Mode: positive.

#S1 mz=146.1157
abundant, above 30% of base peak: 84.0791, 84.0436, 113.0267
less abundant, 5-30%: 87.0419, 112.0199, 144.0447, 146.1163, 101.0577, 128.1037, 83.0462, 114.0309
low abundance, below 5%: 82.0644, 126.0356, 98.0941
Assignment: The ion is C7H16NO2+. RT 0.3 min.
Peak assignments: 146.1163 C7H16NO2+ precursor | 101.0577 C5H9O2+ | 87.0419 C4H7O2+ | 84.0791 C5H10N+ | 84.0436 C4H6NO+ | 82.0644 C5H8N+

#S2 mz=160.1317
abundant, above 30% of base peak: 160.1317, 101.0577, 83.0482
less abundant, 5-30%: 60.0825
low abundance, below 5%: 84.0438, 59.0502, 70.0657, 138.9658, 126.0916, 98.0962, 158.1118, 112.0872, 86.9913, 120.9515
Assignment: The ion is C8H18NO2+. RT 0.3 min.
Peak assignments: 160.1317 C8H18NO2+ precursor | 101.0577 C5H9O2+ | 84.0438 C4H6NO+ | 83.0482 C5H7O+

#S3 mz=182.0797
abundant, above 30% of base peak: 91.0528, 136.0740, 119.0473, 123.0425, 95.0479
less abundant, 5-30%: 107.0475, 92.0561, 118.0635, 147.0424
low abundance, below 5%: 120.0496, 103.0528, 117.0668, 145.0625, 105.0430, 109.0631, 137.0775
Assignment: C9H11NO3, seen as [M+H]+. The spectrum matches Tyrosine, NC(Cc1ccc(O)cc1)C(=O)O (MSI level 2). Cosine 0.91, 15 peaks. RT 0.3 min.
Peak assignments: 147.0424 C9H7O2+ | 136.0740 C8H10NO+ tyrosine immonium | 123.0425 C7H7O2+ | 119.0473 C8H7O+ | 118.0635 C8H8N+ | 109.0631 C7H9O+ (piece *Cc1ccc(O)cc1) | 107.0475 C7H7O+ hydroxybenzyl | 103.0528 C8H7+ | 95.0479 C6H7O+ (piece *c1ccc(O)cc1) | 91.0528 C7H7+ benzyl/tropylium

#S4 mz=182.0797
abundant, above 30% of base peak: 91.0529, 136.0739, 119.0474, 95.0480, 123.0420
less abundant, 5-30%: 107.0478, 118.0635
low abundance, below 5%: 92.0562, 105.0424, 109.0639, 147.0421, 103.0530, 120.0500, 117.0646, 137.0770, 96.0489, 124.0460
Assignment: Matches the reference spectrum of Tyrosine. Formula C9H11NO3, ion [M+H]+, structure C(N)(Cc1ccc(O)cc1)C(=O)O. No standard was run, so an isomer is possible. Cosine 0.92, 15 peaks. RT 0.3 min.
Peak assignments: 147.0421 C9H7O2+ | 136.0739 C8H10NO+ tyrosine immonium | 123.0420 C7H7O2+ | 119.0474 C8H7O+ | 118.0635 C8H8N+ | 109.0639 C7H9O+ (piece *Cc1ccc(O)cc1) | 107.0478 C7H7O+ hydroxybenzyl | 103.0530 C8H7+ | 95.0480 C6H7O+ (piece *c1ccc(O)cc1) | 91.0529 C7H7+ benzyl/tropylium

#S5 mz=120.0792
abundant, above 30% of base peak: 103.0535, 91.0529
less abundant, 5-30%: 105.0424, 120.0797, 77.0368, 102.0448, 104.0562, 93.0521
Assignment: The ion is C8H10N+. RT 0.5 min.
Peak assignments: 120.0797 C8H10N+ precursor | 103.0535 C8H7+ | 102.0448 C8H6+• | 91.0529 C7H7+ | 77.0368 C6H5+

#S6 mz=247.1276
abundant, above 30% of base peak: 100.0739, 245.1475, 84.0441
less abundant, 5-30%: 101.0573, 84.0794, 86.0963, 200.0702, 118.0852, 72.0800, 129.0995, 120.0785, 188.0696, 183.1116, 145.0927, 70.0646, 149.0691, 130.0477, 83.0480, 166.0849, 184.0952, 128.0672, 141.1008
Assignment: C10H19N2O5+; most likely C10H18N2O5 as [M+H]+. No structure assigned. RT 0.5 min.
Peak assignments: 184.0952 C9H14NO3+ | 183.1116 C9H15N2O2+ | 166.0849 C9H12NO2+ | 149.0691 C8H9N2O+ | 141.1008 C7H13N2O+ | 130.0477 C5H8NO3+ | 120.0785 C8H10N+ | 118.0852 C5H12NO2+ | 100.0739 C5H10NO+ | 86.0963 C5H12N+ | 84.0794 C5H10N+ | 84.0441 C4H6NO+ | 83.0480 C5H7O+ | 72.0800 C4H10N+ | 70.0646 C4H8N+

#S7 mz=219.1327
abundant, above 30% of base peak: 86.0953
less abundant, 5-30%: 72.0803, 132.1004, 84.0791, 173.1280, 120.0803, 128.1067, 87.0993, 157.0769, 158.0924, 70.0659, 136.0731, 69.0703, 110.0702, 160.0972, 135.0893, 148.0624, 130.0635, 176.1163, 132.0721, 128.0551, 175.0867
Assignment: C9H19N2O4+; most likely C9H18N2O4 as [M+H]+. No structure assigned. Class: Carboxylic acids and derivatives. RT 0.5 min.
Peak assignments: 173.1280 C8H17N2O2+ | 136.0731 C8H10NO+ | 135.0893 C8H11N2+ | 132.1004 C6H14NO2+ | 130.0635 C9H8N+ | 128.1067 C7H14NO+ | 120.0803 C8H10N+ | 86.0953 C5H12N+ | 84.0791 C5H10N+ | 72.0803 C4H10N+ | 69.0703 C5H9+
Structure candidates for C9H18N2O4 [M+H]+, most likely first: Ser-Ile, CCC(C)C(NC(=O)C(N)CO)C(=O)O: 10% | Serylleucine, CC(C)CC(NC(=O)C(N)CO)C(=O)O: 4% | other: 86%

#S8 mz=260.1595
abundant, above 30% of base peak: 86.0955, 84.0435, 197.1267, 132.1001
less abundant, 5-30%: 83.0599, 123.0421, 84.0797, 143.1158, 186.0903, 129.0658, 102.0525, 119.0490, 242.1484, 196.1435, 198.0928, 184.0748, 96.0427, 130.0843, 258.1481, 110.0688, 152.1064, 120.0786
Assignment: C11H22N3O4+; most likely C11H21N3O4 as [M+H]+. No structure assigned. RT 0.5 min.
Peak assignments: 242.1484 C11H20N3O3+ | 197.1267 C10H17N2O2+ | 196.1435 C10H18N3O+ | 152.1064 C9H14NO+ | 143.1158 C7H15N2O+ | 132.1001 C6H14NO2+ | 130.0843 C6H12NO2+ | 123.0421 C7H7O2+ | 120.0786 C8H10N+ | 119.0490 C8H7O+ | 96.0427 C5H6NO+ | 86.0955 C5H12N+ | 84.0797 C5H10N+ | 84.0435 C4H6NO+ | 83.0599 C4H7N2+
Structure candidates for C11H21N3O4 [M+H]+, most likely first: Gln-Leu, CC(C)CC(NC(=O)C(N)CCC(N)=O)C(=O)O: 54% | Gln-Ile, CCC(C)C(NC(=O)C(N)CCC(N)=O)C(=O)O: 5% | other: 41%

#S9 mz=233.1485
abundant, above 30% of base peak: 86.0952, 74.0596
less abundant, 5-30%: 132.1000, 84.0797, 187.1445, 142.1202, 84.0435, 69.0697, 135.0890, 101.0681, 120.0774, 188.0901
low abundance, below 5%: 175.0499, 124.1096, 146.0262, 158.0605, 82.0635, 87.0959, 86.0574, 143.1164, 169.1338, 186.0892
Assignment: C10H21N2O4+; most likely C10H20N2O4 as [M+H]+. No structure assigned. RT 0.5 min.
Peak assignments: 188.0901 C8H14NO4+ | 142.1202 C8H16NO+ | 135.0890 C8H11N2+ | 132.1000 C6H14NO2+ | 124.1096 C8H14N+ | 86.0952 C5H12N+ | 84.0797 C5H10N+ | 84.0435 C4H6NO+ | 74.0596 C3H8NO+ | 69.0697 C5H9+
Structure candidates for C10H20N2O4 [M+H]+, most likely first: Thr-Ile, CCC(C)C(NC(=O)C(N)C(C)O)C(=O)O: 18% | Threonylleucine, CC(C)CC(NC(=O)C(N)C(C)O)C(=O)O: 6% | other: 76%

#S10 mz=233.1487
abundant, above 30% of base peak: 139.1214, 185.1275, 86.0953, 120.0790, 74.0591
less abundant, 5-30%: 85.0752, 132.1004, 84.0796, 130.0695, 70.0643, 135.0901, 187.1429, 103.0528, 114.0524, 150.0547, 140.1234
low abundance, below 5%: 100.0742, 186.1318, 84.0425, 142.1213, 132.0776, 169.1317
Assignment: C10H21N2O4+; most likely C10H20N2O4 as [M+H]+. No structure assigned. RT 0.6 min.
Peak assignments: 187.1429 C9H19N2O2+ | 185.1275 C9H17N2O2+ | 142.1213 C8H16NO+ | 139.1214 C8H15N2+ | 135.0901 C8H11N2+ | 132.1004 C6H14NO2+ | 120.0790 C8H10N+ | 103.0528 C8H7+ | 100.0742 C5H10NO+ | 86.0953 C5H12N+ | 85.0752 C4H9N2+ | 84.0796 C5H10N+ | 84.0425 C4H6NO+ | 74.0591 C3H8NO+ | 70.0643 C4H8N+

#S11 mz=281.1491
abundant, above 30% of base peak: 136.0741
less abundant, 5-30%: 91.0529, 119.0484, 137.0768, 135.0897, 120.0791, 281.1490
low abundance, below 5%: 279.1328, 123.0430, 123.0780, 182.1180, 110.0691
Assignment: [M+H]+ of C14H20N2O4. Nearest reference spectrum Tyrosyl-Valine, CC(C)C(NC(=O)C(N)Cc1ccc(O)cc1)C(=O)O; the fit is partial, so an isomer is as likely. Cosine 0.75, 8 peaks. RT 0.6 min.
Peak assignments: 281.1490 C14H21N2O4+ precursor | 136.0741 C8H10NO+ | 123.0780 C8H11O+ | 119.0484 C8H7O+ | 91.0529 C7H7+

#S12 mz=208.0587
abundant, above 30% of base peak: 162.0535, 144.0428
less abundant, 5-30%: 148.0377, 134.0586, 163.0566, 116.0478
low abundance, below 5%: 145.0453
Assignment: C10H10NO4+; most likely C10H9NO4 as [M+H]+. No structure assigned. RT 0.7 min.
Peak assignments: 162.0535 C9H8NO2+ | 148.0377 C8H6NO2+ | 144.0428 C9H6NO+ | 134.0586 C8H8NO+ | 116.0478 C8H6N+
Structure candidates for C10H9NO4 [M+H]+, most likely first: 2-(7-hydroxy-2-oxo-1,3-dihydroindol-3-yl)acetic acid, O=C(O)CC1C(=O)Nc2c(O)cccc21: 14% | 2-(6-hydroxy-2-oxo-1,3-dihydroindol-3-yl)acetic acid, O=C(O)CC1C(=O)Nc2cc(O)ccc21: 5% | 2-(5-hydroxy-2-oxo-1,3-dihydroindol-3-yl)acetic acid, O=C(O)CC1C(=O)Nc2ccc(O)cc21 (in silico): 3% | other: 78%

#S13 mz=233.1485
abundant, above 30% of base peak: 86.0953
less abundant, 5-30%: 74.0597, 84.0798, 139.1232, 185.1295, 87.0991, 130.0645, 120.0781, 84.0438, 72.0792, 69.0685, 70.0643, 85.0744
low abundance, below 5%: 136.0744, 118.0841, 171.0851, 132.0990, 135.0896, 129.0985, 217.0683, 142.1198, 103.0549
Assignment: C10H21N2O4+; most likely C10H20N2O4 as [M+H]+. No structure assigned. RT 0.7 min.
Peak assignments: 136.0744 C8H10NO+ | 135.0896 C8H11N2+ | 130.0645 C9H8N+ | 118.0841 C5H12NO2+ | 86.0953 C5H12N+ | 85.0744 C4H9N2+ | 84.0798 C5H10N+ | 84.0438 C4H6NO+ | 74.0597 C3H8NO+ | 72.0792 C4H10N+ | 70.0643 C4H8N+ | 69.0685 C5H9+
Structure candidates for C10H20N2O4 [M+H]+, most likely first: Thr-Ile, CCC(C)C(NC(=O)C(N)C(C)O)C(=O)O: 17% | Threonylleucine, CC(C)CC(NC(=O)C(N)C(C)O)C(=O)O: 6% | other: 77%

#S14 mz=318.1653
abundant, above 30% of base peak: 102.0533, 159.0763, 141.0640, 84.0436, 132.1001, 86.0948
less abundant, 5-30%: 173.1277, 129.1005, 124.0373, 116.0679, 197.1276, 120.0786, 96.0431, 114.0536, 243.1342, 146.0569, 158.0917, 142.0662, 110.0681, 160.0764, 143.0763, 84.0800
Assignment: C13H24N3O6+; most likely C13H23N3O6 as [M+H]+. No structure assigned. Class: Carboxylic acids and derivatives. RT 0.8 min.
Peak assignments: 197.1276 C10H17N2O2+ | 173.1277 C8H17N2O2+ | 159.0763 C9H9N3+• | 158.0917 C6H12N3O2+ | 141.0640 C6H9N2O2+ | 132.1001 C6H14NO2+ | 129.1005 C6H13N2O+ | 124.0373 C6H6NO2+ | 120.0786 C8H10N+ | 114.0536 C5H8NO2+ | 102.0533 C4H8NO2+ | 96.0431 C5H6NO+ | 86.0948 C5H12N+ | 84.0800 C5H10N+ | 84.0436 C4H6NO+
Structure candidates for C13H23N3O6 [M+H]+, most likely first: Gly-Glu-Leu, CC(C)CC(NC(=O)C(CCC(=O)O)NC(=O)CN)C(=O)O: 12% | Gly-Glu-Ile, CCC(C)C(NC(=O)C(CCC(=O)O)NC(=O)CN)C(=O)O: 8% | other: 80%

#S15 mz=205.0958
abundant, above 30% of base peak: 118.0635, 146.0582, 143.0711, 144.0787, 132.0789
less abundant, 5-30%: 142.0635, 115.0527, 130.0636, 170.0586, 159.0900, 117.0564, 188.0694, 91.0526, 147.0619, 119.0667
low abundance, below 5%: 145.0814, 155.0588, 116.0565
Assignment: Tryptophan, C11H12N2O2, [M+H]+, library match (level 2). SMILES NC(Cc1c[nH]c2ccccc12)C(=O)O Stereochemistry is not determined. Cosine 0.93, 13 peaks. RT 0.8 min.
Peak assignments: 188.0694 C11H10NO2+ | 170.0586 C11H8NO+ | 159.0900 C10H11N2+ tryptophan immonium | 146.0582 C9H8NO+ | 144.0787 C10H10N+ | 143.0711 C10H9N+• | 142.0635 C10H8N+ | 132.0789 C9H10N+ (piece *Cc1c[nH]c2ccccc12) | 130.0636 C9H8N+ indolylmethyl (quinolinium) | 118.0635 C8H8N+ (piece *c1c[nH]c2ccccc12) | 117.0564 C8H7N+• | 115.0527 C9H7+ | 91.0526 C7H7+

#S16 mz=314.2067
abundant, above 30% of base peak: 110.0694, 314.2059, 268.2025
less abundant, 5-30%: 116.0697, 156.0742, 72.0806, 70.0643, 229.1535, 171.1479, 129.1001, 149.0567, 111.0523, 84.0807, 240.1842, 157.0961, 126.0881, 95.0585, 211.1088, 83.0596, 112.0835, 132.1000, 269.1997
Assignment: The ion is C15H28N3O4+. RT 1.0 min.
Peak assignments: 314.2059 C15H28N3O4+ precursor | 229.1535 C11H21N2O3+ | 171.1479 C9H19N2O+ | 157.0961 C7H13N2O2+ | 156.0742 C6H10N3O2+ | 149.0567 C7H7N3O+• | 132.1000 C6H14NO2+ | 129.1001 C6H13N2O+ | 116.0697 C5H10NO2+ | 110.0694 C5H8N3+ | 95.0585 C5H7N2+ | 84.0807 C5H10N+ | 83.0596 C4H7N2+ | 72.0806 C4H10N+ | 70.0643 C4H8N+

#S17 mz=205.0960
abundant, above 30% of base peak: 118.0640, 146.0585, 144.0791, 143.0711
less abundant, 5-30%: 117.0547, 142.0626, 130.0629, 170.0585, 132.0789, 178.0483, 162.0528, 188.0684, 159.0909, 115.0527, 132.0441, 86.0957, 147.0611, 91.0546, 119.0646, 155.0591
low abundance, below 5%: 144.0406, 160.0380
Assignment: Tryptophan, C11H12N2O2, [M+H]+, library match (level 2). SMILES NC(Cc1c[nH]c2ccccc12)C(=O)O Regioisomers cannot be ruled out by MS2. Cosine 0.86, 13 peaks. RT 1.1 min.
Peak assignments: 188.0684 C11H10NO2+ | 170.0585 C11H8NO+ | 159.0909 C10H11N2+ tryptophan immonium | 146.0585 C9H8NO+ | 144.0791 C10H10N+ | 143.0711 C10H9N+• | 142.0626 C10H8N+ | 132.0789 C9H10N+ (piece *Cc1c[nH]c2ccccc12) | 130.0629 C9H8N+ indolylmethyl (quinolinium) | 118.0640 C8H8N+ (piece *c1c[nH]c2ccccc12) | 115.0527 C9H7+

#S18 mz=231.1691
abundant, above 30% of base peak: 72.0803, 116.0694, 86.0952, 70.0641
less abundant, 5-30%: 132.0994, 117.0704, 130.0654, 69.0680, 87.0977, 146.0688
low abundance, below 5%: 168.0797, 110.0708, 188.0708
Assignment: C11H23N2O3+; most likely C11H22N2O3 as [M+H]+. No structure assigned. RT 1.1 min.
Peak assignments: 132.0994 C6H14NO2+ | 116.0694 C5H10NO2+ | 86.0952 C5H12N+ | 72.0803 C4H10N+ | 70.0641 C4H8N+ | 69.0680 C5H9+

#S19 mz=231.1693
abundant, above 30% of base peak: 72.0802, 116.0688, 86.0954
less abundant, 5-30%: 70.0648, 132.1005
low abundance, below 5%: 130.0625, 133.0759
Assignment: C11H23N2O3+; most likely C11H22N2O3 as [M+H]+. No structure assigned. RT 1.1 min.
Peak assignments: 132.1005 C6H14NO2+ | 116.0688 C5H10NO2+ | 86.0954 C5H12N+ | 72.0802 C4H10N+ | 70.0648 C4H8N+

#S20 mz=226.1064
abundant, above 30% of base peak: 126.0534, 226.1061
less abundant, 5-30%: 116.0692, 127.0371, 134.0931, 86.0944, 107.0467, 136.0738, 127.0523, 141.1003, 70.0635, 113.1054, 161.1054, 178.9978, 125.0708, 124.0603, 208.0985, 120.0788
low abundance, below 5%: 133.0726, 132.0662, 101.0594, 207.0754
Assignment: C11H16NO4+; most likely C11H15NO4 as [M+H]+. No structure assigned. RT 1.2 min.
Peak assignments: 226.1061 C11H16NO4+ precursor | 136.0738 C8H10NO+ | 127.0523 C10H7+ | 127.0371 C6H7O3+ | 126.0534 C6H8NO2+ | 124.0603 C3H10NO4+ | 120.0788 C8H10N+ | 116.0692 C5H10NO2+ | 107.0467 C7H7O+ | 101.0594 C5H9O2+ | 86.0944 C5H12N+ | 70.0635 C4H8N+

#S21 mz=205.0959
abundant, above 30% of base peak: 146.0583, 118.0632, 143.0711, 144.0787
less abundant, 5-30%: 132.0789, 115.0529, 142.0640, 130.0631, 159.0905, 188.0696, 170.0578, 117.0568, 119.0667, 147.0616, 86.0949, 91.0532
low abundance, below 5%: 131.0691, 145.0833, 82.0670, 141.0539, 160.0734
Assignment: Neutral formula C11H12N2O2 ([M+H]+); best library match Tryptophan, SMILES NC(Cc1c[nH]c2ccccc12)C(=O)O. No standard was run, so an isomer is possible. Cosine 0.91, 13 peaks. RT 1.2 min.
Peak assignments: 188.0696 C11H10NO2+ | 170.0578 C11H8NO+ | 159.0905 C10H11N2+ tryptophan immonium | 146.0583 C9H8NO+ | 144.0787 C10H10N+ | 143.0711 C10H9N+• | 142.0640 C10H8N+ | 132.0789 C9H10N+ (piece *Cc1c[nH]c2ccccc12) | 130.0631 C9H8N+ indolylmethyl (quinolinium) | 118.0632 C8H8N+ (piece *c1c[nH]c2ccccc12) | 117.0568 C8H7N+• | 115.0529 C9H7+ | 91.0532 C7H7+

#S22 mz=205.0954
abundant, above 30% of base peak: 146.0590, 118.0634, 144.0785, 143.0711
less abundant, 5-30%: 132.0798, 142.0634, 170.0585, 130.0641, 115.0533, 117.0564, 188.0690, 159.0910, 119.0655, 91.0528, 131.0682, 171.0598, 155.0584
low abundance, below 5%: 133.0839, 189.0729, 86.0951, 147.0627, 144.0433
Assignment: Putatively Tryptophan (C11H12N2O2, [M+H]+): NC(Cc1c[nH]c2ccccc12)C(=O)O. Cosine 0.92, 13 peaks. RT 1.3 min.
Peak assignments: 188.0690 C11H10NO2+ | 170.0585 C11H8NO+ | 159.0910 C10H11N2+ tryptophan immonium | 146.0590 C9H8NO+ | 144.0785 C10H10N+ | 143.0711 C10H9N+• | 142.0634 C10H8N+ | 132.0798 C9H10N+ (piece *Cc1c[nH]c2ccccc12) | 130.0641 C9H8N+ indolylmethyl (quinolinium) | 118.0634 C8H8N+ (piece *c1c[nH]c2ccccc12) | 117.0564 C8H7N+• | 115.0533 C9H7+ | 91.0528 C7H7+

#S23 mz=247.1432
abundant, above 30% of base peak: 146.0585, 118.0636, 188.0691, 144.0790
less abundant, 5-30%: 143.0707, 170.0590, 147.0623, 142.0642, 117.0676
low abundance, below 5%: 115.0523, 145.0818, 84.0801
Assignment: The ion is C14H19N2O2+. Class: Carboxylic acids and derivatives. RT 1.3 min.
Peak assignments: 188.0691 C11H10NO2+ | 170.0590 C11H8NO+ | 146.0585 C9H8NO+ | 144.0790 C10H10N+ | 143.0707 C10H9N+• | 142.0642 C10H8N+ | 118.0636 C8H8N+ | 117.0676 C9H9+ | 115.0523 C9H7+

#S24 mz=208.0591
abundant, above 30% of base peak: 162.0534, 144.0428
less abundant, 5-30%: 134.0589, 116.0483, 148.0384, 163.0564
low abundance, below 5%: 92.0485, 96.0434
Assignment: C10H10NO4+; most likely C10H9NO4 as [M+H]+. No structure assigned. RT 1.6 min.
Peak assignments: 162.0534 C9H8NO2+ | 148.0384 C8H6NO2+ | 144.0428 C9H6NO+ | 134.0589 C8H8NO+ | 116.0483 C8H6N+
Structure candidates for C10H9NO4 [M+H]+, most likely first: 2-(7-hydroxy-2-oxo-1,3-dihydroindol-3-yl)acetic acid, O=C(O)CC1C(=O)Nc2c(O)cccc21: 14% | 2-(6-hydroxy-2-oxo-1,3-dihydroindol-3-yl)acetic acid, O=C(O)CC1C(=O)Nc2cc(O)ccc21: 5% | 2-(5-hydroxy-2-oxo-1,3-dihydroindol-3-yl)acetic acid, O=C(O)CC1C(=O)Nc2ccc(O)cc21 (in silico): 3% | other: 78%

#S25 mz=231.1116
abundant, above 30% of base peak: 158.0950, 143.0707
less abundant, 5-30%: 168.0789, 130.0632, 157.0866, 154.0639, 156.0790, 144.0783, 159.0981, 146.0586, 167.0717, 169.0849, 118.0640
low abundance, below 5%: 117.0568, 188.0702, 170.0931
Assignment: Putatively Tetrahydroharman-3-carboxylic acid (C13H14N2O2, [M+H]+): CC1NC(C(=O)O)Cc2c1[nH]c1ccccc21 No standard was run, so an isomer is possible. RT 1.8 min.
Peak assignments: 168.0789 C12H10N+ | 158.0950 C11H12N+ | 157.0866 C11H11N+• | 156.0790 C11H10N+ | 154.0639 C11H8N+ | 146.0586 C9H8NO+ | 144.0783 C10H10N+ | 143.0707 C10H9N+• | 130.0632 C9H8N+ indolylmethyl (quinolinium) | 118.0640 C8H8N+

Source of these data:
Species: Homo sapiens
Instrument: maXis
Material: homogenized human fecal material
Method: positive polarity, maXis Q-TOF
Data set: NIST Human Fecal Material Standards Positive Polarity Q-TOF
